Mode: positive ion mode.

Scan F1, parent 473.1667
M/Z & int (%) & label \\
156.081 & 6 & C11H10N+ \\
159.092 & 5 & C10H11N2+ \\
170.060 & 5 & C11H8NO+ \\
229.156 & 9 &  \\
251.080 & 5 &  \\
263.082 & 7 & C16H11N2O2+ \\
279.077 & 6 & C16H11N2O3+ (loss of C6H14N2O5) \\
281.092 & 10 & C16H13N2O3+ (loss of C6H12N2O5) \\
291.077 & 15 & C17H11N2O3+ (loss of C5H14N2O5) \\
309.087 & 100 & C17H13N2O4+ (loss of C5H12N2O4) \\
310.090 & 20 &  \\
327.098 & 12 & C17H15N2O5+ (loss of C5H10N2O3) \\
344.124 & 8 &  \\
407.135 & 9 & C21H19N4O5+ (loss of CH6O3) \\
Call: Ion C22H25N4O8+, likely [M+H]+ of C22H24N4O8; structure open. Confidence 0.91. Eluted at 4.1 min.

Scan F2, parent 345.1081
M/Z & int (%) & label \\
182.061 & 11 & C12H8NO+ (loss of C5H9NO5) \\
195.054 & 12 &  \\
213.068 & 12 &  \\
235.087 & 12 & C15H11N2O+ (loss of C2H6O5) \\
237.067 & 12 & C14H9N2O2+ (loss of C3H8O4) \\
251.081 & 19 & C12H13NO5+• \\
255.076 & 13 & C11H13NO6+• \\
263.083 & 18 & C16H11N2O2+ (loss of CH6O4) \\
281.091 & 46 & C13H15NO6+• \\
291.076 & 25 & C17H11N2O3+ (loss of 3 H2O) \\
299.103 & 68 & C16H15N2O4+ (loss of CH2O2) \\
309.087 & 100 & C17H13N2O4+ (loss of 2 H2O) \\
310.089 & 15 &  \\
327.097 & 77 &  \\
Call: Ion C17H17N2O6+, likely [M+H]+ of C17H16N2O6; structure open. Likely class: Harmala alkaloids. Confidence 0.99. Eluted at 4.1 min.

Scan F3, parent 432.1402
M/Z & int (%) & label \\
227.081 & 7 & C13H11N2O2+ \\
237.065 & 4 &  \\
251.080 & 4 &  \\
255.075 & 7 &  \\
263.080 & 5 &  \\
279.076 & 4 & C16H11N2O3+ (loss of C4H11NO5) \\
281.091 & 13 & C13H15NO6+• \\
291.076 & 11 & C17H11N2O3+ (loss of C3H11NO5) \\
299.101 & 10 &  \\
309.087 & 100 & C17H13N2O4+ (loss of C3H9NO4) \\
310.089 & 20 &  \\
327.097 & 17 & C17H15N2O5+ (loss of C3H7NO3) \\
414.129 & 13 &  \\
432.139 & 4 & C20H22N3O8+ (precursor) \\
Call: Ion C20H22N3O8+, likely [M+H]+ of C20H21N3O8; structure open. Confidence 0.96. Eluted at 4.1 min.

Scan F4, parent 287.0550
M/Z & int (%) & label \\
91.055 & 2 & C7H7+ (loss of C8H4O6) \\
139.004 & 5 &  \\
145.029 & 2 & C9H5O2+ (loss of C6H6O4) \\
157.066 & 2 & C11H9O+ (loss of C4H2O5) \\
166.997 & 5 &  \\
169.014 & 10 & C7H5O5+ (loss of C8H6O) \\
185.007 & 4 &  \\
185.062 & 2 &  \\
213.055 & 4 & C13H9O3+ (loss of C2H2O3) \\
231.066 & 4 & C13H11O4+ (loss of C2O2) \\
241.050 & 5 & C14H9O4+ (loss of CH2O2) \\
259.059 & 8 &  \\
269.044 & 5 &  \\
287.055 & 100 & C15H11O6+ (precursor) \\
Call: The ion is C15H11O6+. Confidence 1.00. Eluted at 4.1 min.

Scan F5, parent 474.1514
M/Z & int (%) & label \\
156.081 & 9 & C11H10N+ \\
227.081 & 8 &  \\
255.077 & 9 & C14H11N2O3+ \\
263.082 & 7 & C16H11N2O2+ \\
279.076 & 7 &  \\
281.091 & 14 & C13H15NO6+• \\
291.076 & 24 &  \\
299.102 & 17 & C13H17NO7+• \\
309.087 & 100 & C17H13N2O4+ (loss of C5H11NO5) \\
310.091 & 23 &  \\
327.097 & 26 & C14H17NO8+• \\
456.140 & 27 & C22H22N3O8+ (loss of H2O) \\
457.144 & 9 &  \\
474.149 & 9 & C22H24N3O9+ (precursor) \\
Call: The ion is C22H24N3O9+. Likely class: Carboxylic acids and derivatives. Confidence 0.95. Eluted at 4.2 min.

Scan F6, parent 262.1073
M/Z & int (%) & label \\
91.056 & 44 &  \\
117.070 & 13 & C9H9+ (loss of C5H7NO4) \\
129.070 & 9 & C10H9+ (loss of C4H7NO4) \\
138.055 & 9 & C7H8NO2+ (loss of C7H8O2) \\
143.086 & 8 & C11H11+ (loss of C3H5NO4) \\
155.071 & 7 & C8H11O3+ (loss of C6H5NO) \\
156.081 & 24 & C11H10N+ (loss of C3H6O4) \\
170.097 & 17 & C12H12N+ (loss of C2H4O4) \\
172.076 & 26 & C11H10NO+ (loss of C3H6O3) \\
173.083 & 26 & C11H11NO+• \\
174.091 & 19 & C11H12NO+ (loss of C3H4O3) \\
198.091 & 17 & C13H12NO+ (loss of CH2O2 + H2O) \\
216.102 & 100 & C13H14NO2+ (loss of CH2O2) \\
217.105 & 12 &  \\
Call: Ion C14H16NO4+, likely [M+H]+ of C14H15NO4; structure open. Confidence 0.91. Eluted at 4.2 min.

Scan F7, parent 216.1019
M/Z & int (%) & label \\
91.055 & 100 & C7H7+ (loss of C6H7NO2) \\
103.055 & 14 & C8H7+ (loss of C5H7NO2) \\
115.057 & 13 &  \\
117.071 & 31 & C9H9+ (loss of C4H5NO2) \\
128.062 & 33 & C10H8+• \\
129.069 & 22 & C10H9+ (loss of C3H5NO2) \\
130.065 & 32 & C9H8N+ (loss of C4H6O2) \\
144.082 & 17 & C10H10N+ (loss of C3H4O2) \\
154.066 & 22 & C11H8N+ (loss of C2H6O2) \\
155.072 & 13 &  \\
156.080 & 34 & C11H10N+ (loss of C2H4O2) \\
170.096 & 12 &  \\
172.077 & 66 & C11H10NO+ (loss of C2H4O) \\
173.084 & 20 & C11H11NO+• \\
Call: The ion is C13H14NO2+. Confidence 0.99. Eluted at 4.3 min.

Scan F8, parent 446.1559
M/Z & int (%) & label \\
227.082 & 6 & C13H11N2O2+ \\
251.081 & 5 &  \\
255.076 & 7 & C14H11N2O3+ (loss of C7H13NO5) \\
263.082 & 6 & C16H11N2O2+ (loss of C5H13NO6) \\
281.092 & 14 & C16H13N2O3+ (loss of C5H11NO5) \\
291.076 & 16 &  \\
299.103 & 16 & C16H15N2O4+ (loss of C5H9NO4) \\
309.087 & 100 & C17H13N2O4+ (loss of C4H11NO4) \\
310.090 & 25 &  \\
327.098 & 23 & C17H15N2O5+ (loss of C4H9NO3) \\
328.101 & 6 &  \\
410.135 & 7 & C21H20N3O6+ (loss of 2 H2O) \\
428.145 & 18 & C21H22N3O7+ (loss of H2O) \\
446.156 & 7 & C21H24N3O8+ (precursor) \\
Call: Ion C21H24N3O8+, likely [M+H]+ of C21H23N3O8; structure open. Likely class: Harmala alkaloids. Confidence 0.97. Eluted at 4.3 min.
Candidates for C21H23N3O8 [M+H]+, with the chance of each: 0.12 CC(O)C(NC(=O)c1cc2c([nH]c3ccccc32)c(C(=O)CC(O)C(O)CO)n1)C(=O)O (in silico) | 0.88 other

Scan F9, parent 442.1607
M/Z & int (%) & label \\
227.082 & 6 & C13H11N2O2+ \\
251.082 & 5 & C15H11N2O2+ (loss of C7H13NO5) \\
255.075 & 6 &  \\
263.082 & 6 & C16H11N2O2+ (loss of C6H13NO5) \\
279.076 & 5 &  \\
281.092 & 11 & C16H13N2O3+ (loss of C6H11NO4) \\
291.077 & 14 & C17H11N2O3+ (loss of C5H13NO4) \\
299.102 & 10 &  \\
309.087 & 100 & C17H13N2O4+ (loss of C5H11NO3) \\
310.091 & 13 &  \\
327.097 & 18 &  \\
424.150 & 4 & C22H22N3O6+ (loss of H2O) \\
428.145 & 9 &  \\
442.162 & 4 & C22H24N3O7+ (precursor) \\
Call: Ion C22H24N3O7+, likely [M+H]+ of C22H23N3O7; structure open. Confidence 0.99. Eluted at 4.3 min.
Candidates for C22H23N3O7 [M+H]+, with the chance of each: 0.17 O=C(CC(O)C(O)CO)c1nc(C(=O)N2CCCC2C(=O)O)cc2c1[nH]c1ccccc12 (in silico) | 0.83 other

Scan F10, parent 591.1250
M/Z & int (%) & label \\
120.081 & 9 &  \\
160.133 & 11 &  \\
285.075 & 39 & C14H14NaO5+ \\
286.079 & 6 &  \\
304.050 & 4 &  \\
307.058 & 100 & C16H12NaO5+ \\
307.202 & 11 &  \\
308.061 & 17 &  \\
Call: The ion is C32H24NaO10+. Confidence 0.99. Eluted at 4.5 min.

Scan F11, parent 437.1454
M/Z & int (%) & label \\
206.084 & 5 &  \\
247.087 & 4 & C16H11N2O+ (loss of C6H10N2O5) \\
263.082 & 100 & C16H11N2O2+ (loss of C6H10N2O4) \\
264.086 & 19 &  \\
281.092 & 41 & C16H13N2O3+ (loss of C6H8N2O3) \\
282.096 & 8 &  \\
291.076 & 14 & C17H11N2O3+ (loss of C5H10N2O3) \\
292.080 & 3 &  \\
308.101 & 6 &  \\
309.087 & 35 & C17H13N2O4+ (loss of C5H8N2O2) \\
310.090 & 8 &  \\
419.134 & 10 &  \\
420.126 & 4 &  \\
437.144 & 7 & C22H21N4O6+ (precursor) \\
Call: Ion C22H21N4O6+, likely [M+H]+ of C22H20N4O6; structure open. Confidence 0.98. Eluted at 4.5 min.
Candidates for C22H20N4O6 [M+H]+, with the chance of each: 0.22 NC(=O)CCC(NC(=O)c1cc2c([nH]c3ccccc32)c(-c2ccc(CO)o2)n1)C(=O)O (in silico) | 0.78 other

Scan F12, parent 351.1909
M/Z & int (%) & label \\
86.098 & 28 &  \\
102.055 & 3 &  \\
120.081 & 54 & C8H10N+ \\
121.087 & 4 &  \\
130.066 & 68 & C9H8N+ \\
131.068 & 5 &  \\
158.118 & 100 & C8H16NO2+ (loss of C10H11NO3) \\
159.094 & 4 &  \\
159.122 & 7 &  \\
166.088 & 19 & C9H12NO2+ (loss of C9H15NO3) \\
285.076 & 3 &  \\
Call: Ion C18H27N2O5+, likely [M+H]+ of C18H26N2O5; structure open. Confidence 0.95. Eluted at 4.5 min.
Candidates for C18H26N2O5 [M+H]+, with the chance of each: 0.15 CCC(C)C(NC(=O)C(C)O)C(=O)NC(Cc1ccccc1)C(=O)O (in silico) | 0.03 CC(C)CC(NC(=O)C(C)O)C(=O)NC(Cc1ccccc1)C(=O)O (in silico) | 0.82 other

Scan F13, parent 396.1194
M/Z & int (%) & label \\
206.084 & 7 &  \\
207.091 & 5 & C14H11N2+ (loss of C6H7NO6) \\
235.088 & 4 & C15H11N2O+ (loss of C5H7NO5) \\
263.082 & 100 & C16H11N2O2+ (loss of C4H7NO4) \\
264.085 & 20 &  \\
281.092 & 22 & C16H13N2O3+ (loss of C4H5NO3) \\
282.098 & 4 &  \\
291.077 & 5 & C17H11N2O3+ (loss of C3H7NO3) \\
309.088 & 15 & C17H13N2O4+ (loss of C3H5NO2) \\
Call: Ion C20H18N3O6+, likely [M+H]+ of C20H17N3O6; structure open. Confidence 0.91. Eluted at 4.6 min.
Candidates for C20H17N3O6 [M+H]+, with the chance of each: 0.20 O=C(NC(CO)C(=O)O)c1cc2c([nH]c3ccccc32)c(-c2ccc(CO)o2)n1 (in silico) | 0.80 other

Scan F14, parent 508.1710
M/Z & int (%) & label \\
227.083 & 4 &  \\
255.075 & 4 &  \\
281.092 & 6 & C16H13N2O3+ \\
291.077 & 9 & C17H11N2O3+ \\
299.104 & 7 & C16H15N2O4+ \\
309.087 & 100 & C17H13N2O4+ (loss of C9H13NO4) \\
310.090 & 20 &  \\
327.097 & 11 & C17H15N2O5+ (loss of C9H11NO3) \\
444.156 & 4 &  \\
462.164 & 4 &  \\
490.161 & 11 & C26H24N3O7+ (loss of H2O) \\
491.163 & 5 &  \\
508.172 & 8 & C26H26N3O8+ (precursor) \\
Call: Ion C26H26N3O8+, likely [M+H]+ of C26H25N3O8; structure open. Confidence 0.97. Eluted at 4.7 min.

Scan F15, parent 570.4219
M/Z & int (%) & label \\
86.098 & 29 &  \\
185.165 & 52 & C10H21N2O+ \\
186.169 & 8 &  \\
199.181 & 84 & C11H23N2O+ \\
200.183 & 11 &  \\
213.160 & 57 & C11H21N2O2+ \\
214.166 & 6 &  \\
227.175 & 100 & C12H23N2O2+ \\
228.178 & 22 &  \\
245.185 & 15 &  \\
326.244 & 43 & C17H32N3O3+ \\
327.245 & 11 &  \\
439.329 & 6 & C23H43N4O4+ (loss of C6H13NO2) \\
534.357 & 7 &  \\
Call: Ion C29H56N5O6+, likely [M+H]+ of C29H55N5O6; structure open. Likely class: Carboxylic acids and derivatives. Confidence 0.96. Eluted at 4.7 min.

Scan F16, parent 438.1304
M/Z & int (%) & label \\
263.081 & 100 & C16H11N2O2+ (loss of C6H9NO5) \\
264.085 & 19 &  \\
281.092 & 28 &  \\
282.097 & 6 &  \\
291.077 & 10 & C17H11N2O3+ (loss of C5H9NO4) \\
309.086 & 27 & C14H15NO7+• \\
310.089 & 5 &  \\
420.118 & 4 &  \\
438.130 & 9 & C22H20N3O7+ (precursor) \\
Call: Ion C22H20N3O7+, likely [M+H]+ of C22H19N3O7; structure open. Confidence 0.95. Eluted at 4.7 min.
Candidates for C22H19N3O7 [M+H]+, with the chance of each: 0.21 O=C(O)CCC(NC(=O)c1cc2c([nH]c3ccccc32)c(-c2ccc(CO)o2)n1)C(=O)O (in silico) | 0.79 other

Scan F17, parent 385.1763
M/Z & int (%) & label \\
103.054 & 3 &  \\
120.082 & 100 & C8H10N+ \\
121.083 & 11 &  \\
144.084 & 5 &  \\
166.087 & 11 & C9H12NO2+ \\
192.103 & 30 & C11H14NO2+ (loss of C10H11NO3) \\
193.105 & 4 &  \\
Call: Ion C21H25N2O5+, likely [M+H]+ of C21H24N2O5; structure open. Likely class: Carboxylic acids and derivatives. Confidence 0.99. Eluted at 4.7 min.
Candidates for C21H24N2O5 [M+H]+, with the chance of each: 0.17 CC(O)C(=O)NC(Cc1ccccc1)C(=O)NC(Cc1ccccc1)C(=O)O (in silico) | 0.83 other

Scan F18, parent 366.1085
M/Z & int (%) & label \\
206.084 & 7 &  \\
207.091 & 3 &  \\
235.085 & 4 &  \\
263.081 & 100 & C16H11N2O2+ (loss of C3H5NO3) \\
264.084 & 16 &  \\
281.092 & 18 & C16H13N2O3+ (loss of C3H3NO2) \\
282.095 & 3 &  \\
291.075 & 4 &  \\
309.086 & 12 &  \\
Call: Ion C19H16N3O5+, likely [M+H]+ of C19H15N3O5; structure open. Confidence 0.96. Eluted at 4.8 min.
Candidates for C19H15N3O5 [M+H]+, with the chance of each: 0.18 O=C(O)CNC(=O)c1cc2c([nH]c3ccccc32)c(-c2ccc(CO)o2)n1 (in silico) | 0.82 other

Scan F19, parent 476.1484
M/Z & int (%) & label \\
227.082 & 6 & C13H11N2O2+ \\
251.080 & 5 &  \\
255.076 & 7 &  \\
263.080 & 5 &  \\
281.091 & 10 &  \\
291.077 & 11 & C17H11N2O3+ (loss of C5H15NO4S) \\
299.103 & 13 & C16H15N2O4+ (loss of C6H11NO3S) \\
309.087 & 100 & C17H13N2O4+ (loss of C5H13NO3S) \\
310.091 & 18 &  \\
327.097 & 17 & C21H15N2S+ (loss of CH11NO7) \\
328.102 & 4 &  \\
458.137 & 15 &  \\
459.141 & 4 &  \\
476.150 & 9 & C22H26N3O7S+ (precursor) \\
Call: Ion C22H26N3O7S+, likely [M+H]+ of C22H25N3O7S; structure open. Confidence 0.99. Eluted at 4.8 min.

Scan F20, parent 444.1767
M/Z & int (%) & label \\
227.083 & 8 & C13H11N2O2+ \\
237.069 & 7 &  \\
255.076 & 11 & C14H11N2O3+ (loss of C8H15NO4) \\
263.082 & 10 & C16H11N2O2+ (loss of C6H15NO5) \\
281.092 & 14 & C16H13N2O3+ (loss of C6H13NO4) \\
291.076 & 27 &  \\
299.103 & 17 & C16H15N2O4+ (loss of C6H11NO3) \\
309.087 & 100 & C14H15NO7+• \\
310.090 & 22 &  \\
327.097 & 32 & C17H15N2O5+ (loss of C5H11NO2) \\
380.159 & 10 & C18H24N2O7+• \\
398.168 & 10 &  \\
426.166 & 22 & C22H24N3O6+ (loss of H2O) \\
444.175 & 11 & C22H26N3O7+ (precursor) \\
Call: Ion C22H26N3O7+, likely [M+H]+ of C22H25N3O7; structure open. Confidence 0.95. Eluted at 4.9 min.

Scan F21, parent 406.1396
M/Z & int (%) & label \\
206.084 & 5 &  \\
235.087 & 3 &  \\
247.087 & 3 &  \\
263.082 & 100 & C16H11N2O2+ (loss of C6H9NO3) \\
264.084 & 18 &  \\
281.092 & 26 & C16H13N2O3+ (loss of C6H7NO2) \\
282.096 & 5 &  \\
291.076 & 7 &  \\
309.087 & 23 &  \\
310.090 & 5 &  \\
388.131 & 3 &  \\
406.139 & 5 & C22H20N3O5+ (precursor) \\
Call: Ion C22H20N3O5+, likely [M+H]+ of C22H19N3O5; structure open. Confidence 0.98. Eluted at 5.0 min.
Candidates for C22H19N3O5 [M+H]+, with the chance of each: 0.21 O=C(O)C1CCCN1C(=O)c1cc2c([nH]c3ccccc32)c(-c2ccc(CO)o2)n1 (in silico) | 0.79 other

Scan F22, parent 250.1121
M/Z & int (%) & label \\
134.047 & 35 & C5H4N5+ (loss of C6H12S) \\
152.057 & 6 &  \\
165.023 & 16 & C6H5N4S+ (loss of C5H11N) \\
167.027 & 5 &  \\
182.049 & 100 & C6H8N5S+ (loss of C5H8) \\
183.053 & 5 &  \\
194.049 & 5 & C7H8N5S+ (loss of C4H8) \\
250.112 & 3 & C11H16N5S+ (precursor) \\
Call: Ion C11H16N5S+, likely [M+H]+ of C11H15N5S; structure open. Likely class: Imidazopyrimidines. Confidence 0.98. Eluted at 5.0 min.
Candidates for C11H15N5S [M+H]+, with the chance of each: 0.34 N-(3-methylbut-2-enyl)-2-methylsulfanyl-7H-purin-6-amine, CSc1nc(NCC=C(C)C)c2[nH]cnc2n1 | 0.66 other

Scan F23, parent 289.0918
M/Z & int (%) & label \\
81.033 & 8 & C5H5O+ \\
97.030 & 5 &  \\
99.041 & 6 &  \\
103.038 & 4 &  \\
105.070 & 6 & C8H9+ (loss of C4H8O8) \\
109.029 & 22 & C6H5O2+ (loss of C6H12O6) \\
110.032 & 4 &  \\
127.040 & 100 & C6H7O3+ (loss of C6H10O5) \\
145.048 & 5 &  \\
153.018 & 11 & C7H5O4+ (loss of C5H12O4) \\
244.045 & 6 &  \\
287.054 & 43 &  \\
Call: The ion is C12H17O8+. Confidence 1.00. Eluted at 5.0 min.

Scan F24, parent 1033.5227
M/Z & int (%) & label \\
141.019 & 23 & C6H5O4+ \\
145.050 & 20 & C6H9O4+ \\
163.060 & 33 & C6H11O5+ \\
379.300 & 14 & C27H39O+ \\
419.331 & 35 & C30H43O+ \\
437.342 & 95 & C30H45O2+ \\
438.345 & 28 &  \\
455.353 & 18 & C30H47O3+ \\
467.353 & 18 & C31H47O3+ \\
479.351 & 26 &  \\
497.362 & 100 & C32H49O4+ \\
498.365 & 35 &  \\
515.372 & 47 &  \\
516.378 & 17 &  \\
Call: Ion C50H81O22+, likely [M+H]+ of C50H80O22; structure open. Confidence 0.97. Eluted at 5.1 min.

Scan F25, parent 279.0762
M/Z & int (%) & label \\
205.076 & 100 & C14H9N2+ (loss of C2H2O3) \\
206.079 & 15 &  \\
233.071 & 63 & C15H9N2O+ (loss of CH2O2) \\
234.073 & 9 &  \\
251.081 & 21 & C15H11N2O2+ (loss of CO) \\
279.076 & 4 & C16H11N2O3+ (precursor) \\
Call: The ion is C16H11N2O3+. Confidence 1.00. Eluted at 5.1 min.

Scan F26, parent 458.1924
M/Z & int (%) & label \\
227.082 & 4 & C13H11N2O2+ \\
255.076 & 6 &  \\
263.082 & 4 & C16H11N2O2+ (loss of C7H17NO5) \\
281.091 & 9 &  \\
291.076 & 12 &  \\
299.102 & 10 & C16H15N2O4+ (loss of C7H13NO3) \\
309.087 & 100 & C17H13N2O4+ (loss of C6H15NO3) \\
310.090 & 21 &  \\
327.097 & 15 & C17H15N2O5+ (loss of C6H13NO2) \\
394.176 & 6 & C22H24N3O4+ (loss of CH2O2 + H2O) \\
412.187 & 7 & C22H26N3O5+ (loss of CH2O2) \\
440.182 & 16 & C23H26N3O6+ (loss of H2O) \\
441.185 & 5 &  \\
458.193 & 9 & C23H28N3O7+ (precursor) \\
Call: Ion C23H28N3O7+, likely [M+H]+ of C23H27N3O7; structure open. Confidence 0.93. Eluted at 5.1 min.

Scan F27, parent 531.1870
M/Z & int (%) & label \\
188.070 & 9 & C11H10NO2+ \\
255.077 & 6 & C14H11N2O3+ \\
281.091 & 8 &  \\
291.076 & 11 & C17H11N2O3+ \\
299.103 & 9 & C16H15N2O4+ \\
309.087 & 100 & C17H13N2O4+ \\
310.090 & 20 &  \\
327.097 & 17 & C17H15N2O5+ \\
449.160 & 4 & C26H25O7+ (loss of C2H2N4) \\
467.172 & 10 & C27H23N4O4+ (loss of CH2O2 + H2O) \\
485.181 & 7 &  \\
513.176 & 22 & C28H25N4O6+ (loss of H2O) \\
514.180 & 7 &  \\
531.187 & 16 & C28H27N4O7+ (precursor) \\
Call: Ion C28H27N4O7+, likely [M+H]+ of C28H26N4O7; structure open. Confidence 0.99. Eluted at 5.2 min.

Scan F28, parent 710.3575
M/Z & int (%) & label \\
86.098 & 8 &  \\
110.071 & 9 & C5H8N3+ \\
214.052 & 6 &  \\
225.069 & 6 & C10H10FN2O3+ \\
281.132 & 100 & C14H18FN2O3+ \\
282.135 & 13 &  \\
283.128 & 5 &  \\
309.126 & 36 &  \\
310.129 & 6 &  \\
367.220 & 7 &  \\
438.169 & 15 &  \\
439.172 & 5 &  \\
702.352 & 5 &  \\
710.358 & 31 & C38H45FN9O4+ (precursor) \\
Call: C38H45FN9O4+ fits the precursor and fragments; [M+H]+ of C38H44FN9O4. Structure not assigned. Eluted at 5.3 min.

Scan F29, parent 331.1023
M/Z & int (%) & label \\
81.035 & 9 &  \\
97.029 & 10 & C5H5O2+ \\
109.029 & 85 & C6H5O2+ \\
110.034 & 7 &  \\
127.040 & 100 & C6H7O3+ \\
128.041 & 6 &  \\
139.039 & 4 & C7H7O3+ (loss of C7H12O6) \\
149.055 & 3 &  \\
169.049 & 12 &  \\
Call: The ion is C14H19O9+. Confidence 1.00. Eluted at 5.4 min.
Candidates for C14H20O10 [M+H-H2O]+, with the chance of each: 0.18 CC(=O)OCC1OC(O)C(OC(C)=O)C(OC(C)=O)C1OC(C)=O | 0.82 other

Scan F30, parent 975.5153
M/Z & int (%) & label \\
109.029 & 12 & C6H5O2+ \\
127.040 & 9 & C6H7O3+ \\
141.019 & 23 & C6H5O4+ \\
145.050 & 14 & C6H9O4+ \\
159.029 & 10 & C6H7O5+ \\
163.060 & 31 & C6H11O5+ \\
169.050 & 23 & C8H9O4+ \\
421.346 & 36 & C30H45O+ \\
422.351 & 10 &  \\
439.357 & 91 & C30H47O2+ \\
440.360 & 24 &  \\
457.368 & 100 & C30H49O3+ \\
458.371 & 34 &  \\
615.390 & 13 & C36H55O8+ \\
Call: Ion C48H79O20+, likely [M+H]+ of C48H78O20; structure open. Confidence 0.96. Eluted at 5.4 min.

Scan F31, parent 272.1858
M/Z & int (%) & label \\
109.103 & 18 &  \\
111.079 & 6 &  \\
135.081 & 13 & C9H11O+ (loss of C5H15NO3) \\
137.096 & 18 & C9H13O+ (loss of C5H13NO3) \\
139.076 & 18 & C8H11O2+ (loss of C6H15NO2) \\
149.133 & 22 & C11H17+ (loss of C3H9NO4) \\
151.148 & 32 & C11H19+ (loss of C3H7NO4) \\
153.092 & 9 & C9H13O2+ (loss of C5H13NO2) \\
167.144 & 23 & C11H19O+ (loss of C3H7NO3) \\
175.147 & 5 &  \\
193.162 & 8 &  \\
195.138 & 100 & C12H19O2+ (loss of C2H7NO2) \\
196.139 & 10 &  \\
255.156 & 6 &  \\
Call: Ion C14H26NO4+, likely [M+NH4]+ of C14H22O4; structure open. Confidence 0.94. Eluted at 5.5 min.
Candidates for C14H22O4 [M+NH4]+, with the chance of each: 0.16 CCC1(C(C)C)OC(=O)C(=C(C)OC(C)=O)C1C | 0.06 CC(C)(C)CC(C)(C)C1=CC(=O)OC1CC(=O)O | 0.05 CCC1(CC)OC(=O)C(=C(C)OC(C)=O)C1(C)C | 0.73 other

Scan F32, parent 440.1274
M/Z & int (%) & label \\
187.106 & 3 &  \\
206.084 & 4 &  \\
235.086 & 4 & C15H11N2O+ \\
263.081 & 100 & C16H11N2O2+ (loss of C6H11NO3S) \\
264.085 & 18 &  \\
281.092 & 33 & C16H13N2O3+ (loss of C6H9NO2S) \\
282.094 & 8 &  \\
291.078 & 11 & C17H11N2O3+ (loss of C5H11NO2S) \\
309.087 & 28 &  \\
310.091 & 5 &  \\
327.227 & 11 &  \\
440.130 & 7 & C22H22N3O5S+ (precursor) \\
Call: Ion C22H22N3O5S+, likely [M+H]+ of C22H21N3O5S; structure open. Confidence 0.99. Eluted at 5.5 min.
Candidates for C22H21N3O5S [M+H]+, with the chance of each: 0.22 CSCCC(NC(=O)c1cc2c([nH]c3ccccc32)c(-c2ccc(CO)o2)n1)C(=O)O (in silico) | 0.78 other

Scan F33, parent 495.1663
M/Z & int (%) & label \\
263.081 & 100 & C16H11N2O2+ \\
264.085 & 17 &  \\
265.090 & 3 &  \\
281.092 & 38 &  \\
282.095 & 10 &  \\
291.077 & 11 & C17H11N2O3+ \\
309.087 & 42 & C17H13N2O4+ (loss of C11H10N2O) \\
310.091 & 8 &  \\
431.149 & 4 &  \\
449.161 & 4 & C27H21N4O3+ (loss of CH2O2) \\
495.166 & 15 & C28H23N4O5+ (precursor) \\
Call: Ion C28H23N4O5+, likely [M+H]+ of C28H22N4O5; structure open. Confidence 0.99. Eluted at 5.7 min.
Candidates for C28H22N4O5 [M+H]+, with the chance of each: 0.19 O=C(NC(Cc1c[nH]c2ccccc12)C(=O)O)c1cc2c([nH]c3ccccc32)c(-c2ccc(CO)o2)n1 (in silico) | 0.81 other

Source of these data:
Source given for the study: food metagenome
Instrument: maXis
Study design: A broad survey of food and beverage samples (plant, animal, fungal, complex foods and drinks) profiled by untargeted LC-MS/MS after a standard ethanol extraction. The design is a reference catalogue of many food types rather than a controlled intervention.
This injection: setting: solid material, frozen; food category: food_source_plant; material: Miso_fermented_soybean_paste; extract: ethanol-water (19:1); method: C18 reverse phase UHPLC, ESI positive, Bruker maXis impact HD
Data set: GFOP - Food - Beverage - Data set 1
Accession: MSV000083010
